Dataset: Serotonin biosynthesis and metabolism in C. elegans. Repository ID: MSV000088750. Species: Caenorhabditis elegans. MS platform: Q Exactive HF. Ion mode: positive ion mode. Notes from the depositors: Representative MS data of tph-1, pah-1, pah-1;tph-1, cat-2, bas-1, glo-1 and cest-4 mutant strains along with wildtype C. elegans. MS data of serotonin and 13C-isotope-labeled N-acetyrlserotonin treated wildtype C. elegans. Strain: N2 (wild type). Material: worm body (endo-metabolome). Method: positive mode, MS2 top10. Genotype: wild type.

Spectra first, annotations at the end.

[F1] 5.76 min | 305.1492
160.0758 100 C10H10NO+
164.0707 6 C9H10NO2+
174.0916 3
244.0968 21 C14H14NO3+
256.0963 4
258.1118 4
273.1232 10 C15H17N2O3+
276.1229 88 C15H18NO4+
288.1229 17 C16H18NO4+
305.1495 60 C16H21N2O4+ (precursor)
[F2] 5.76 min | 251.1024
72.0448 7 C3H6NO+
98.9844 13
114.0551 81 C5H8NO2+
122.0602 23 C7H8NO+
146.0602 13 C9H8NO+
164.0707 100 C9H10NO2+
174.0551 24 C10H8NO2+
192.0657 8 C10H10NO3+
223.1078 8 C11H15N2O3+
233.0921 9 C12H13N2O3+
[F3] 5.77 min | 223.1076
72.0448 12 C3H6NO+
110.0601 4
114.0551 97 C5H8NO2+
122.0601 23 C7H8NO+
136.0760 4 C8H10NO+
146.0602 13 C9H8NO+
164.0707 100 C9H10NO2+
166.0865 11 C9H12NO2+
178.0863 10 C10H12NO2+
223.1076 6 C11H15N2O3+ (precursor)
[F4] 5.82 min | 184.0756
129.0699 11 C10H9+
154.0652 1 C11H8N+
155.0731 6 C11H9N+•
156.0809 27 C11H10N+
167.0729 1
184.0758 100 C12H10NO+ (precursor)
[F5] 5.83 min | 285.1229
156.0809 3
184.0757 2
198.0915 25 C13H12NO+
208.0758 5 C14H10NO+
226.0862 100 C14H12NO2+
243.1128 2
268.0966 6 C16H14NO3+
285.1230 15 C16H17N2O3+ (precursor)
[F6] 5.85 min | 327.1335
196.0760 12 C13H10NO+
198.0914 9 C13H12NO+
222.0913 8 C15H12NO+
224.0706 47 C14H10NO2+
240.1019 17 C15H14NO2+
250.0862 26 C16H12NO2+
268.0967 100 C16H14NO3+
309.1229 7 C18H17N2O3+
310.1066 6 C18H16NO4+
327.1335 51 C18H19N2O4+ (precursor)
[F7] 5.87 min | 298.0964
61.0112 5 C2H5S+
136.0619 100 C5H6N5+ protonated adenine
145.0320 4 C6H9O2S+
160.0757 5
161.0792 5
163.0424 3 C6H11O3S+ (piece *C1OC(CSC)C(O)C1O)
253.0972 7
275.0706 3
284.0305 2
298.0970 17 C11H16N5O3S+ (precursor)
[F8] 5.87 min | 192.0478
130.0650 1
146.0602 21 C9H8NO+
158.0602 3 C10H8NO+
159.0680 9 C10H9NO+•
164.0165 28 C8H6NOS+
164.0707 1
165.0370 1
174.0376 1
174.0551 2
192.0479 100 C10H10NOS+ (precursor)
[F9] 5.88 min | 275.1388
116.0707 4
160.0758 12 C10H10NO+
174.0914 4 C11H12NO+
185.0836 6
198.0915 22 C13H12NO+
212.1071 6 C14H14NO+
240.1018 14 C15H14NO2+
257.1285 3
258.1123 100 C15H16NO3+
275.1388 95 C15H19N2O3+ (precursor)
[F10] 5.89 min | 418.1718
146.0602 24 C9H8NO+
156.0770 8 C6H10N3O2+
160.0758 100 C10H10NO+
198.0874 6 C8H12N3O3+
298.1186 6 C16H16N3O3+
315.1447 5 C16H19N4O3+
357.1557 5 C18H21N4O4+
374.1822 53 C18H24N5O4+
400.1615 52 C19H22N5O5+
418.1723 21 C19H24N5O6+ (precursor)
[F11] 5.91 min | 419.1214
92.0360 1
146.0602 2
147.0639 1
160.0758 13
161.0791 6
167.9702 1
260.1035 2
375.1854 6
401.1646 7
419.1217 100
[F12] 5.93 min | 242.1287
83.0607 27 C4H7N2+
84.0810 5 C5H10N+
86.0966 4
130.0864 4
160.0758 100 C10H10NO+
186.0917 4 C12H12NO+
197.1286 6
214.0865 5
225.1234 3
242.1288 55 C14H16N3O+ (precursor)
[F13] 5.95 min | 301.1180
72.0812 3
124.1122 12
142.1228 41
160.0758 63 C10H10NO+
176.0707 6 C10H10NO2+
184.0758 100 C12H10NO+
229.0974 3
243.1130 8 C14H15N2O2+
283.0482 5
283.1072 15 C16H15N2O3+
[F14] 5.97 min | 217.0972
157.0763 5 C10H9N2+
172.0759 1 C11H10NO+
174.0551 2 C10H8NO2+
175.0867 3 C10H11N2O+
185.0711 10 C11H9N2O+
189.0660 2 C10H9N2O2+
189.1023 2 C11H13N2O+
200.1071 2
202.0739 4 C11H10N2O2+•
217.0973 100 C12H13N2O2+ (precursor)
[F15] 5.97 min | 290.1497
104.0708 10 C4H10NO2+
131.0816 49 C5H11N2O2+
160.0758 100 C10H10NO+
187.0868 8 C11H11N2O+
290.1498 83 C15H20N3O3+ (precursor)
[F16] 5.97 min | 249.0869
160.0758 6 C10H10NO+
174.0551 13 C10H8NO2+
175.0867 14 C10H11N2O+
176.0707 100 C10H10NO2+
193.0974 44 C10H13N2O2+
203.0817 42 C11H11N2O2+
204.0658 7 C11H10NO3+
221.0922 48 C11H13N2O3+
231.0764 10 C12H11N2O3+
249.0870 33 C12H13N2O4+ (precursor)
[F17] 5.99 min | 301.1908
72.0812 2
124.1122 15 C8H14N+
142.1228 48 C8H16NO+
160.0757 62 C10H10NO+
301.1908 100 C18H25N2O2+ (precursor)
[F18] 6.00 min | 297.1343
84.0811 3 C5H10N+
238.0974 9 C14H12N3O+
280.1078 74 C16H14N3O2+
281.0506 3
283.0298 2
297.1344 100 C16H17N4O2+ (precursor)
[F19] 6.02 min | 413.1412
120.0656 11 C4H10NO3+ (piece *NC(C(=O)O)C(C)O)
136.0619 56 C5H6N5+ protonated adenine
162.0411 45 C6H4N5O+
268.1039 7
281.0992 100 C10H13N6O4+ (piece *n1cnc2c(NC(=O)NC(C(=O)O)C(C)O)ncnc21)
413.1413 8 C15H21N6O8+ (precursor)
[F20] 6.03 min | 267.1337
146.0602 5 C9H8NO+
160.0759 5 C10H10NO+
174.0551 100 C10H8NO2+
175.0867 5 C10H11N2O+
176.0707 7 C10H10NO2+
203.0817 41 C11H11N2O2+
235.1078 16 C12H15N2O3+

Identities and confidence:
F1 (305.1492): Likely formula C16H20N2O4 ([M+H]+, ion C16H21N2O4+). (p = 0.94)
F2 (251.1024): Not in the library, but it fragments like N-gamma-Acetyl-N-2-formyl-5-methoxykynurenamine (COc1ccc(NC=O)c(C(=O)CCNC(C)=O)c1) offset by -14.0157 = -CH2. Formula C12H14N2O4, [M+H]+. Most simply one CH2 fewer (demethylated form or lower homolog), position undetermined. The formula is firmer than the structure.
F3 (223.1076): Likely formula C11H14N2O3 ([M+H]+, ion C11H15N2O3+). (p = 0.95).
Ranked candidates for C11H14N2O3 [M+H]+: N-[3-(2-amino-4-hydroxyphenyl)-3-oxopropyl]acetamide, CC(=O)NCCC(=O)c1ccc(O)cc1N, p=23%; CC(=O)NCCC(=O)c1cccc(O)c1N, p=10%; CC(=O)NCCC(=O)c1cc(O)ccc1N (in silico), p=10%; 3-acetamido-N-(4-hydroxyphenyl)propanamide, CC(=O)NCCC(=O)Nc1ccc(O)cc1, p=7%; not listed, p=50%
F4 (184.0756): Composition C12H10NO+; not identified further. (p = 1.00)
F5 (285.1229): Likely formula C16H16N2O3 ([M+H]+, ion C16H17N2O3+). (p = 0.84).
Ranked candidates for C16H16N2O3 [M+H]+: CC1c2c([nH]c3ccccc23)C(=O)CC1C(=O)NCC=O, p=11%; CC(=O)NCCc1c(-c2ccco2)[nH]c2ccc(O)cc12 (in silico), p=5%; not listed, p=84%
F6 (327.1335): Likely formula C18H18N2O4 ([M+H]+, ion C18H19N2O4+). (p = 0.70)
F7 (298.0964): [M+H]+ of 5'-methylthioadenosine (C11H15N5O3S); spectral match. CSCC1OC(n2cnc3c(N)ncnc32)C(O)C1O
F8 (192.0478): Likely formula C10H9NOS ([M+H]+, ion C10H10NOS+).
F9 (275.1388): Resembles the [M+NH4]+ spectrum of Piperine (O=C(C=CC=Cc1ccc2c(c1)OCO2)N1CCCCC1, m/z 303.1703); the precursor differs by -C2H4. Ion C15H19N2O3+, neutral C15H15NO3. The link is tentative.
F10 (418.1718): Likely formula C19H23N5O6 ([M+H]+, ion C19H24N5O6+).
F11 (419.1214): Not annotated.
F12 (242.1287): Likely formula C14H15N3O ([M+H]+, ion C14H16N3O+).
F13 (301.1180): Formula only (level 4): C16H16N2O4, [M+H]+.
F14 (217.0972): Composition C12H13N2O2+; not identified further. (p = 1.00)
F15 (290.1497): Likely formula C15H19N3O3 ([M+H]+, ion C15H20N3O3+). (p = 0.85)
F16 (249.0869): Likely formula C12H12N2O4 ([M+H]+, ion C12H13N2O4+). (p = 0.77)
F17 (301.1908): Likely formula C18H24N2O2 ([M+H]+, ion C18H25N2O2+).
Ranked candidates for C18H24N2O2 [M+H]+: CCC1CN2CCc3c([nH]c4ccc(O)cc34)C2CC1CO (in silico), p=6%; CCC1(CO)CCCN2CCc3c([nH]c4ccc(O)cc34)C21, p=5%; not listed, p=89%
F18 (297.1343): Likely formula C16H16N4O2 ([M+H]+, ion C16H17N4O2+). (p = 0.81)
F19 (413.1412): [M+H]+, C15H20N6O8, CC(O)C(NC(=O)Nc1ncnc2c1ncn2C1OC(CO)C(O)C1O)C(=O)O, N6-Threonylcarbamoyladenosine [level 2]
F20 (267.1337): Likely formula C13H18N2O4 ([M+H]+, ion C13H19N2O4+). (p = 0.86)
